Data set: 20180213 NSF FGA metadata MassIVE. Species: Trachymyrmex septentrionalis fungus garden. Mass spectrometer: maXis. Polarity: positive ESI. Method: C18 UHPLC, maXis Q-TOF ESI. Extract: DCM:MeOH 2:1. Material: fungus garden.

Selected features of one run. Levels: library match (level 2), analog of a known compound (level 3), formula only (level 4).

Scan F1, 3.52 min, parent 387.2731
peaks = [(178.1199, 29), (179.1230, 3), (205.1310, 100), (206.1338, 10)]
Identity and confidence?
Ion formula C20H36N4NaO2+; adduct and structure open.
Peak assignments: m/z 178.1199 C9H17NNaO+ | m/z 205.1310 C10H18N2NaO+

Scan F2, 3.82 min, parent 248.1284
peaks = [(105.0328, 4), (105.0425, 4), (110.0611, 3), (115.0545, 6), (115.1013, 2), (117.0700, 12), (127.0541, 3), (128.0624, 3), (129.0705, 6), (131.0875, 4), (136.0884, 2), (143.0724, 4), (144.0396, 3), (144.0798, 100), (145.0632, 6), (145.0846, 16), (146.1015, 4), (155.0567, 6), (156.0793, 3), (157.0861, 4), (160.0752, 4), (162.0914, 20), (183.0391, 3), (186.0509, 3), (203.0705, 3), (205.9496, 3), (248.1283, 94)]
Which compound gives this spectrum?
Ion formula C14H18NO3+; adduct and structure open.
Peak assignments: m/z 115.0545 C9H7+ | m/z 117.0700 C9H9+ | m/z 129.0705 C10H9+ | m/z 144.0798 C10H10N+ | m/z 145.0632 C10H9O+ | m/z 157.0861 C8H13O3+ (loss of C6H5N) | m/z 162.0914 C10H12NO+ (loss of C4H6O2) | m/z 248.1283 C14H18NO3+ (precursor)

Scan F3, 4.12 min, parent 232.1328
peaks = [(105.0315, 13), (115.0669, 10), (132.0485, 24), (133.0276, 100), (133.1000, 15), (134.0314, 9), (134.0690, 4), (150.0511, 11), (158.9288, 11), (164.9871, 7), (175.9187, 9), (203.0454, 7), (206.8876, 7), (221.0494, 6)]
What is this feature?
Ion formula C14H18NO2+; adduct and structure open.
Peak assignments: m/z 133.0276 C8H5O2+ (loss of C6H13N) | m/z 133.1000 C10H13+ (loss of C4H5NO2)

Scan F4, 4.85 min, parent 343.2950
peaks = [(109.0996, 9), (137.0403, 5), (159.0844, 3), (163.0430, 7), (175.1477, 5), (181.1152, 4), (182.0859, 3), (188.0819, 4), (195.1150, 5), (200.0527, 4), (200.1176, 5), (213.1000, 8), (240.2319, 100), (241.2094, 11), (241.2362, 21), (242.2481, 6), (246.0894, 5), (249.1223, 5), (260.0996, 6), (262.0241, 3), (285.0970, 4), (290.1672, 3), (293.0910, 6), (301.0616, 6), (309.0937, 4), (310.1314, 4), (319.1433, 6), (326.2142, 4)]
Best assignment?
Ion formula C19H39N2O3+; adduct and structure open. Class: Carboxylic acids and derivatives.
Peak assignments: m/z 109.0996 C8H13+ | m/z 175.1477 C13H19+ | m/z 240.2319 C15H30NO+ | m/z 242.2481 C15H32NO+

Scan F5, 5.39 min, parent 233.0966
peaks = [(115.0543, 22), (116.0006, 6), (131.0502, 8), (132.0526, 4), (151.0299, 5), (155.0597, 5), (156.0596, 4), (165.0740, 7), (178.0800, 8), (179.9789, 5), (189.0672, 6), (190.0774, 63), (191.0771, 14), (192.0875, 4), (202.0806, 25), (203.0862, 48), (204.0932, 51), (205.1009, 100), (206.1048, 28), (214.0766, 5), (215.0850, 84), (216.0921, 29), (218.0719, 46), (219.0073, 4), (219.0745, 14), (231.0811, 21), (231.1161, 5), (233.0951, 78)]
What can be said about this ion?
Ion formula C17H13O+; adduct and structure open.
Peak assignments: m/z 115.0543 C9H7+ | m/z 131.0502 C9H7O+ | m/z 203.0862 C16H11+ (loss of CH2O) | m/z 205.1009 C16H13+ (loss of CO) | m/z 215.0850 C17H11+ (loss of H2O) | m/z 233.0951 C17H13O+ (precursor)

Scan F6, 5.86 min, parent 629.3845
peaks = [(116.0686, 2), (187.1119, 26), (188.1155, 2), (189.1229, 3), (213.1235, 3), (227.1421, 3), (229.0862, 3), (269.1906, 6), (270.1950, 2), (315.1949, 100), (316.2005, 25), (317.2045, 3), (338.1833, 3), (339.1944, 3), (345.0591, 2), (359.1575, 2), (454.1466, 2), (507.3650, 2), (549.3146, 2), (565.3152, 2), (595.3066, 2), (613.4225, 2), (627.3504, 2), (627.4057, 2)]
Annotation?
Ion formula C40H53O6+; adduct and structure open. Class: Prenol lipids.
Peak assignments: m/z 187.1119 C13H15O+ | m/z 269.1906 C19H25O+ | m/z 315.1949 C20H27O3+

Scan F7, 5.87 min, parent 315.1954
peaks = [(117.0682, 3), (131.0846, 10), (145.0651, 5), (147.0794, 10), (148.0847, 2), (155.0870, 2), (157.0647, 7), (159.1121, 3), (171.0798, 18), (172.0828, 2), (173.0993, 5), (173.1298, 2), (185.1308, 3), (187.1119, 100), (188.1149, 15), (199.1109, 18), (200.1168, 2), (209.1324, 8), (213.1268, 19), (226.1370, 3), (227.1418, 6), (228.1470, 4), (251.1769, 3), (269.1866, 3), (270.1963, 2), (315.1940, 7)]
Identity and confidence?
[M+H]+ of 1,4a-dimethyl-9-oxo-7-propan-2-yl-3,4,10,10a-tetrahydro-2H-phenanthrene-1-carboxylic acid (C20H26O3); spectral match. CC(C)c1ccc2c(c1)C(=O)CC1C(C)(C(=O)O)CCCC21C Stereochemistry is not determined.
Peak assignments: m/z 117.0682 C9H9+ | m/z 131.0846 C10H11+ | m/z 145.0651 C10H9O+ | m/z 147.0794 C10H11O+ | m/z 157.0647 C11H9O+ | m/z 171.0798 C12H11O+ | m/z 185.1308 C14H17+ | m/z 187.1119 C13H15O+ | m/z 199.1109 C14H15O+ | m/z 209.1324 C16H17+ | m/z 213.1268 C15H17O+ | m/z 227.1418 C16H19O+ (loss of C4H8O2) | m/z 251.1769 C19H23+ (loss of CH2O2 + H2O) | m/z 315.1940 C20H27O3+ (precursor)

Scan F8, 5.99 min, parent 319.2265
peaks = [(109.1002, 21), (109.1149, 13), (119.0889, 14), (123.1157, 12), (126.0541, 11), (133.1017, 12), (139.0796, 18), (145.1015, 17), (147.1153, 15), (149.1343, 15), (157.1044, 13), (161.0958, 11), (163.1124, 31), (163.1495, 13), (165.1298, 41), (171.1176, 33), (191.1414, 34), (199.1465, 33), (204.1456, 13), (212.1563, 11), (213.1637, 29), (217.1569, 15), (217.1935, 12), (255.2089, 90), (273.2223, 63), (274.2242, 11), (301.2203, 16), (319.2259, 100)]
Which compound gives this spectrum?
Ion formula C20H31O3+; adduct and structure open.
Peak assignments: m/z 109.1002 C8H13+ | m/z 123.1157 C9H15+ | m/z 133.1017 C10H13+ | m/z 145.1015 C11H13+ | m/z 147.1153 C11H15+ | m/z 161.0958 C11H13O+ | m/z 163.1124 C11H15O+ | m/z 171.1176 C13H15+ | m/z 191.1414 C13H19O+ | m/z 199.1465 C15H19+ | m/z 213.1637 C16H21+ | m/z 217.1569 C15H21O+ | m/z 217.1935 C16H25+ | m/z 255.2089 C19H27+ (loss of CH2O2 + H2O) | m/z 273.2223 C19H29O+ (loss of CH2O2) | m/z 319.2259 C20H31O3+ (precursor)

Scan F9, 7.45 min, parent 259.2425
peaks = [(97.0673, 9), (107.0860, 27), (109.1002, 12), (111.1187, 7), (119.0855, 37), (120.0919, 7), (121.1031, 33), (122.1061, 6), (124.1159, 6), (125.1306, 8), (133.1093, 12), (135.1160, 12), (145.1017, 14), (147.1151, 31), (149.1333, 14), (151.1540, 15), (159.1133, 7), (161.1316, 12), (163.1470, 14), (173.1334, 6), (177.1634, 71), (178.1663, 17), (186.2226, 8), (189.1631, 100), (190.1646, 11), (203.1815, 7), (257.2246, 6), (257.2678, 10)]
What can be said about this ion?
Ion formula C19H31+; adduct and structure open.
Peak assignments: m/z 107.0860 C8H11+ | m/z 109.1002 C8H13+ | m/z 119.0855 C9H11+ | m/z 135.1160 C10H15+ | m/z 145.1017 C11H13+ | m/z 149.1333 C11H17+ | m/z 161.1316 C12H17+ (loss of C7H14) | m/z 163.1470 C12H19+ (loss of C7H12) | m/z 173.1334 C13H17+ (loss of C6H14) | m/z 177.1634 C13H21+ (loss of C6H10) | m/z 189.1631 C14H21+ (loss of C5H10)
Candidates, with the chance of each: 5alpha-Androstan-3beta-ol, CC12CCCC1C1CCC3CC(O)CCC3(C)C1CC2 as [M+H-H2O]+: 0.08 | CCCC=CC=C(C)C=CC1=C(C)CCCC1(C)C as [M+H]+: 0.05 | something else: 0.87

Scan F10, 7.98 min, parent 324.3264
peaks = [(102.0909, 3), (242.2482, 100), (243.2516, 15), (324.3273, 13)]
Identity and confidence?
C21H42NO+; most likely C21H41NO as [M+H]+. No structure assigned.
Peak assignments: m/z 242.2482 C15H32NO+ (loss of C6H10) | m/z 324.3273 C21H42NO+ (precursor)
Candidates for C21H41NO [M+H]+, with the chance of each: CCCCCCCCCCCCCCC(=O)NC1CCCCC1 (in silico): 0.23 | something else: 0.77

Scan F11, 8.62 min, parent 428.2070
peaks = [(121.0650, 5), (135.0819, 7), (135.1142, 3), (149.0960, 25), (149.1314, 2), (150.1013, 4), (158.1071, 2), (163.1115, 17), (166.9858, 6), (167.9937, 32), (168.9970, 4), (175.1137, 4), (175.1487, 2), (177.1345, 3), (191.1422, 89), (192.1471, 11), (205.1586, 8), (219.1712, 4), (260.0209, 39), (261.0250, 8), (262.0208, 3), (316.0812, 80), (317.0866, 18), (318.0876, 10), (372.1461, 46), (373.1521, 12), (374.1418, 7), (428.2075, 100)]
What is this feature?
C25H34NOS2+; most likely C25H33NOS2 as [M+H]+. No structure assigned.
Peak assignments: m/z 121.0650 C8H9O+ | m/z 149.0960 C10H13O+ | m/z 163.1115 C11H15O+ | m/z 167.9937 C7H6NS2+ | m/z 175.1137 C9H19OS+ | m/z 191.1422 C13H19O+ | m/z 205.1586 C14H21O+ | m/z 260.0209 C13H10NOS2+ | m/z 316.0812 C17H18NOS2+ | m/z 372.1461 C21H26NOS2+ (loss of C4H8) | m/z 428.2075 C25H34NOS2+ (precursor)

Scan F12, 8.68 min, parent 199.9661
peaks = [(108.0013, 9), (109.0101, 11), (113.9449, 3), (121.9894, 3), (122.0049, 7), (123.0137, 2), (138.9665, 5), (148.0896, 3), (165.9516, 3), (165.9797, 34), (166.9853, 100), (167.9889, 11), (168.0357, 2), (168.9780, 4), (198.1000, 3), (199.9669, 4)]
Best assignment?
C7H6NS3+; most likely C7H5NS3 as [M+H]+. No structure assigned.
Peak assignments: m/z 109.0101 C6H5S+ (loss of CHNS2) | m/z 122.0049 C6H4NS+ (loss of CH2S2) | m/z 199.9669 C7H6NS3+ (precursor)
Candidates for C7H5NS3 [M+H]+, with the chance of each: 2-(disulfanyl)-1,3-benzothiazole, SSc1nc2ccccc2s1: 0.32 | something else: 0.68
